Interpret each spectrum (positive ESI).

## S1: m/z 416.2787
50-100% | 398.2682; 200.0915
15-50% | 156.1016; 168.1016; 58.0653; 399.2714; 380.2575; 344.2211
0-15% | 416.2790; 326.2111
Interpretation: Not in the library, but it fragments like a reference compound (CCC(C)c1c(O)c(C(=O)C2C3C(C)CC(C)CC3C=CC2C2(C)OC2C)c(O)n1C) offset by -14.0157 = -CH2. So [M+H]+ of C25H37NO4. Probably one CH2 fewer (demethylated form or lower homolog); the site is not known. The scaffold is a hypothesis. tR 10.9 min.
Assigned peaks: 156.1016 C8H14NO2+; 168.1016 C9H14NO2+; 200.0915 C9H14NO4+; 326.2111 C21H28NO2+; 344.2211 C21H30NO3+; 380.2575 C25H34NO2+; 398.2682 C25H36NO3+; 416.2790 precursor

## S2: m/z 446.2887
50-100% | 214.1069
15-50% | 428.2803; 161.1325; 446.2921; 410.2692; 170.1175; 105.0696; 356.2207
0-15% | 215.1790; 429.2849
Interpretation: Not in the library, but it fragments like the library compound (CCC(C)c1c(O)c(C(=O)C2C3C(C)CC(C)CC3C=CC2C2(C)OC2C)c(O)n1C) offset by +15.9949 = +O. Ion C26H40NO5+, neutral C26H39NO5. Treat the relationship as a lead only. tR 11.0 min.
Assigned peaks: 105.0696 C8H9+; 161.1325 C12H17+; 170.1175 C9H16NO2+; 214.1069 C10H16NO4+; 215.1790 C16H23+; 356.2207 C22H30NO3+; 410.2692 C26H36NO3+; 428.2803 C26H38NO4+; 446.2921 precursor

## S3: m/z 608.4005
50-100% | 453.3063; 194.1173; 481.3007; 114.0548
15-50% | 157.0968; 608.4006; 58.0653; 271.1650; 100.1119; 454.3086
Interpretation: Likely formula C31H53N5O7 ([M+H]+, ion C31H54N5O7+). Class: Peptidomimetics. tR 11.0 min.
Assigned peaks: 58.0653 C3H8N+; 100.1119 C6H14N+; 114.0548 C5H8NO2+; 157.0968 C7H13N2O2+; 194.1173 C11H16NO2+; 271.1650 C13H23N2O4+; 453.3063 C23H41N4O5+; 481.3007 C24H41N4O6+; 608.4006 precursor
Ranked candidates for C31H53N5O7 [M+H]+: CCC(C)C1NC(=O)C2CCCN2C(=O)C(C(C)CC)OC(=O)CCNC(=O)C(C)N(C)C(=O)C(C(C)CC)N(C)C1=O 0.07; CCC(C)C1N=C(O)C2CCCN2C(=O)C(CC(C)C)OC(=O)CCN=C(O)C(C)N(C)C(=O)C(C(C)CC)N(C)C1=O 0.06; none of these 0.87

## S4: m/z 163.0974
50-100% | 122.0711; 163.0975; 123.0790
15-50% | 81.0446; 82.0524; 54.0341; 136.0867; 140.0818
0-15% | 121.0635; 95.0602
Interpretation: Ion formula C8H11N4+; adduct and structure open. tR 11.0 min.
Assigned peaks: 54.0341 C3H4N+; 81.0446 C4H5N2+; 95.0602 C5H7N2+; 121.0635 C6H7N3+•; 122.0711 C6H8N3+; 123.0790 C6H9N3+•; 136.0867 C7H10N3+; 163.0975 precursor

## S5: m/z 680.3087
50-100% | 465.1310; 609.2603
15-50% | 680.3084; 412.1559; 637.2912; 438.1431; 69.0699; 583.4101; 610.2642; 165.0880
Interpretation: The ion is best explained as C36H39FN9O4+. tR 11.0 min.
Assigned peaks: 69.0699 C5H9+; 165.0880 C6H9N6+; 465.1310 C25H17N6O4+; 609.2603 C34H34FN6O4+; 680.3084 precursor

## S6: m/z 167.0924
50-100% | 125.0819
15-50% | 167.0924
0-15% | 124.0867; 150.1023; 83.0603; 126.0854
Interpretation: Likely formula C7H10N4O ([M+H]+, ion C7H11N4O+). Class: Organonitrogen compounds. tR 11.0 min.
Assigned peaks: 83.0603 C4H7N2+; 124.0867 C6H10N3+; 125.0819 C5H9N4+; 167.0924 precursor
Ranked candidates for C7H10N4O [M+H]+: CC(=O)Nc1nc(C)nc(C)n1 (in silico) 0.06; CC(=O)Nc1nnc(C)c(C)n1 (in silico) 0.05; N-[6-(methylamino)pyrimidin-4-yl]acetamide, CNc1cc(NC(C)=O)ncn1 0.04; none of these 0.85

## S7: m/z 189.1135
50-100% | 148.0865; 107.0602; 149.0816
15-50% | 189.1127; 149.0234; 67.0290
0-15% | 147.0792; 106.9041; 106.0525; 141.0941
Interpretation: Ion formula C10H13N4+; adduct and structure open. tR 11.0 min.
Assigned peaks: 67.0290 C3H3N2+; 107.0602 C6H7N2+; 148.0865 C8H10N3+; 149.0816 C7H9N4+; 189.1127 precursor

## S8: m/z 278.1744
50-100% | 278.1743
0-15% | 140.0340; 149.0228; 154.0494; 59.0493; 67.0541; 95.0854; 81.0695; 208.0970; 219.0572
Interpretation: Likely formula C16H23NO3 ([M+H]+, ion C16H24NO3+). tR 11.0 min.
Assigned peaks: 59.0493 C3H7O+; 67.0541 C5H7+; 81.0695 C6H9+; 95.0854 C7H11+; 140.0340 C6H6NO3+; 149.0228 C8H5O3+; 154.0494 C7H8NO3+; 208.0970 C11H14NO3+; 278.1743 precursor
Ranked candidates for C16H23NO3 [M+H]+: Cordypyridone B, C=CC1(C)CC(C)CC(C)C1c1c(O)ccn(O)c1=O 0.11; CC1CC(C)C2c3c(ccn(O)c3=O)OC(C)C2(C)C1 0.06; Hypocrellutin A, CC1CC(C)C2c3c(ccn(O)c3=O)OC(C)(C1)C2C 0.05; C=CCC1CC(C)CC(C)C1c1c(O)ccn(O)c1=O 0.04; none of these 0.74

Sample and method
Organism or sample type: Alternaria
Mass spectrometer: Q Exactive
Preparation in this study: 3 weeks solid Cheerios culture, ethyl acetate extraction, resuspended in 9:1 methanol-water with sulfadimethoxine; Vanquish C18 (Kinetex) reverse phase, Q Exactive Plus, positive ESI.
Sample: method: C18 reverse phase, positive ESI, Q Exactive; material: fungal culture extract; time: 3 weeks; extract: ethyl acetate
Title: Chemical and Genetic Fungal Diversity
MassIVE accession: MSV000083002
